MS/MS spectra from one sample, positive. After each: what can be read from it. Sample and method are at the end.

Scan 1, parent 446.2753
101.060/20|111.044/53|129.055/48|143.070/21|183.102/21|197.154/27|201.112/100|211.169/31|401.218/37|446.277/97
Best ion formula, uncertain: C22H40NO8+. Confidence 0.72. RT = 629 s.
Assigned peaks: 101.060 C5H9O2+; 111.044 C6H7O2+; 143.070 C7H11O3+; 183.102 C10H15O3+; 197.154 C12H21O2+; 201.112 C10H17O4+; 211.169 C13H23O2+; 401.218 C20H33O8+; 446.277 precursor

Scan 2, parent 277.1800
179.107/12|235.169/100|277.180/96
Ion formula C17H25O3+; adduct and structure open. Confidence 0.99. RT = 631 s.
Assigned peaks: 179.107 C11H15O2+; 235.169 C15H23O2+; 277.180 precursor

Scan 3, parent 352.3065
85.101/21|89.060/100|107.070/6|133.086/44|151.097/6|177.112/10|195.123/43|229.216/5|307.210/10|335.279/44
Ion C18H42NO5+, likely [M+NH4]+ of C18H38O5; structure open. Likely class: Organooxygen compounds. Confidence 0.99. RT = 628 s.
Chance of each structure for C18H38O5 [M+NH4]+: 2-[2-[2-(2-decoxyethoxy)ethoxy]ethoxy]ethanol, CCCCCCCCCCOCCOCCOCCOCCO: 0.37; 2-[2-[2-[2-(8-methylnonoxy)ethoxy]ethoxy]ethoxy]ethanol, CC(C)CCCCCCCOCCOCCOCCOCCO: 0.05; none of these: 0.58
Assigned peaks: 85.101 C6H13+; 107.070 C4H11O3+; 151.097 C6H15O4+; 195.123 C8H19O5+; 335.279 C18H39O5+

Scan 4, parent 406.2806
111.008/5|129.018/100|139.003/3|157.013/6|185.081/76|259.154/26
Ion C20H40NO7+, likely [M+NH4]+ of C20H36O7; structure open. Likely class: Carboxylic acids and derivatives. Confidence 0.99. RT = 637 s.
Chance of each structure for C20H36O7 [M+NH4]+: CCCCCCOC(=O)C(O)(CC(=O)OCCCC)CC(=O)OCCCC: 0.28; CCCCCCOC(=O)CC(O)(CC(=O)OCCCC)C(=O)OCCCC (in silico): 0.15; tributyl 2-ethoxypropane-1,2,3-tricarboxylate, CCCCOC(=O)CC(CC(=O)OCCCC)(OCC)C(=O)OCCCC: 0.04; none of these: 0.53
Assigned peaks: 111.008 C5H3O3+; 129.018 C5H5O4+; 157.013 C6H5O5+; 185.081 C9H13O4+; 259.154 C13H23O5+

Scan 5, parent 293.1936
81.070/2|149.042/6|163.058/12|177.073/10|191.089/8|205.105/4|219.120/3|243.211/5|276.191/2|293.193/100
Ion formula C18H29OS+; adduct and structure open. Confidence 0.96. RT = 640 s.
Assigned peaks: 81.070 C6H9+; 149.042 C9H9S+; 163.058 C10H11S+; 177.073 C11H13S+; 191.089 C12H15S+; 205.105 C13H17S+; 219.120 C14H19S+; 243.211 C18H27+; 276.191 C18H28S+•; 293.193 precursor

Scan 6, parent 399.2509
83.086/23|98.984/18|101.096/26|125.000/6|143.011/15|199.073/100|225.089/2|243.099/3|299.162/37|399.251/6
Tri(butoxyethyl)phosphate, C18H39O7P, [M+H]+, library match (level 2). SMILES CCCCOCCOP(=O)(OCCOCCCC)OCCOCCCC. Class: Organic acids and derivatives / Organic phosphoric acids and derivatives. RT = 631 s.
Assigned peaks: 83.086 C6H11+; 98.984 H4O4P+; 101.096 C6H13O+ (*CCOCCCC); 125.000 C2H6O4P+; 143.011 C2H8O5P+; 199.073 C6H16O5P+; 225.089 C8H18O5P+; 243.099 C8H20O6P+; 299.162 C12H28O6P+ (*OP(=O)(OCCOCCCC)OCCOCCCC); 399.251 precursor

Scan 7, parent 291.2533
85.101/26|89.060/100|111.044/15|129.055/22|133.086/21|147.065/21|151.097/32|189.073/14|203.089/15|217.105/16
Ion C16H35O4+, likely [M+H]+ of C16H34O4; structure open. Likely class: Organooxygen compounds. Confidence 0.96. RT = 628 s.
Chance of each structure for C16H34O4 [M+H]+: 2-[2-(2-decoxyethoxy)ethoxy]ethanol, CCCCCCCCCCOCCOCCOCCO: 0.40; none of these: 0.60
Assigned peaks: 85.101 C6H13+; 151.097 C6H15O4+

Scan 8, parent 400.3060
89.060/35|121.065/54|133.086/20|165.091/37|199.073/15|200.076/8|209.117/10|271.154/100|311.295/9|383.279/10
Ion formula C22H42NO5+; adduct and structure open. Confidence 1.00. RT = 631 s.
Assigned peaks: 121.065 C8H9O+; 165.091 C10H13O2+; 209.117 C12H17O3+; 271.154 C14H23O5+; 311.295 C20H39O2+; 383.279 C22H39O5+

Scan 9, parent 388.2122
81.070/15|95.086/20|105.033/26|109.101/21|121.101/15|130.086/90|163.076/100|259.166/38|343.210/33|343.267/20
Ion formula C22H30NO5+; adduct and structure open. Confidence 0.93. RT = 633 s.
Assigned peaks: 81.070 C6H9+; 95.086 C7H11+; 105.033 C7H5O+; 109.101 C8H13+; 121.101 C9H13+; 163.076 C10H11O2+

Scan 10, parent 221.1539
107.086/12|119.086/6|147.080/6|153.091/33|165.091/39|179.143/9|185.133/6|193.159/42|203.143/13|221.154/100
Ion formula C14H21O2+; adduct and structure open. Confidence 1.00. RT = 634 s.
Assigned peaks: 107.086 C8H11+; 119.086 C9H11+; 153.091 C9H13O2+; 165.091 C10H13O2+; 179.143 C12H19O+; 185.133 C14H17+; 193.159 C13H21O+; 203.143 C14H19O+; 221.154 precursor

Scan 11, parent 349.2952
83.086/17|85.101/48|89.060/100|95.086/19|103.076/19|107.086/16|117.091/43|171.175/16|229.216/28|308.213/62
Ion C19H41O5+, likely [M+H]+ of C19H40O5; structure open. Likely class: Organooxygen compounds. Confidence 0.98. RT = 642 s.
Assigned peaks: 83.086 C6H11+; 85.101 C6H13+; 95.086 C7H11+; 103.076 C5H11O2+; 107.086 C8H11+; 117.091 C6H13O2+; 171.175 C11H23O+; 229.216 C14H29O2+

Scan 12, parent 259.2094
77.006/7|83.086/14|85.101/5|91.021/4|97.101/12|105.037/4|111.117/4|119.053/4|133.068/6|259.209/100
Ion C15H31OS+, likely [M+H]+ of C15H30OS; structure open. Confidence 0.92. RT = 628 s.
Assigned peaks: 77.006 C2H5OS+; 83.086 C6H11+; 85.101 C6H13+; 91.021 C3H7OS+; 97.101 C7H13+; 105.037 C4H9OS+; 111.117 C8H15+; 119.053 C5H11OS+; 133.068 C6H13OS+; 259.209 precursor

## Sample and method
Source given for the study: environmental samples
Acquired on: Q Exactive
Study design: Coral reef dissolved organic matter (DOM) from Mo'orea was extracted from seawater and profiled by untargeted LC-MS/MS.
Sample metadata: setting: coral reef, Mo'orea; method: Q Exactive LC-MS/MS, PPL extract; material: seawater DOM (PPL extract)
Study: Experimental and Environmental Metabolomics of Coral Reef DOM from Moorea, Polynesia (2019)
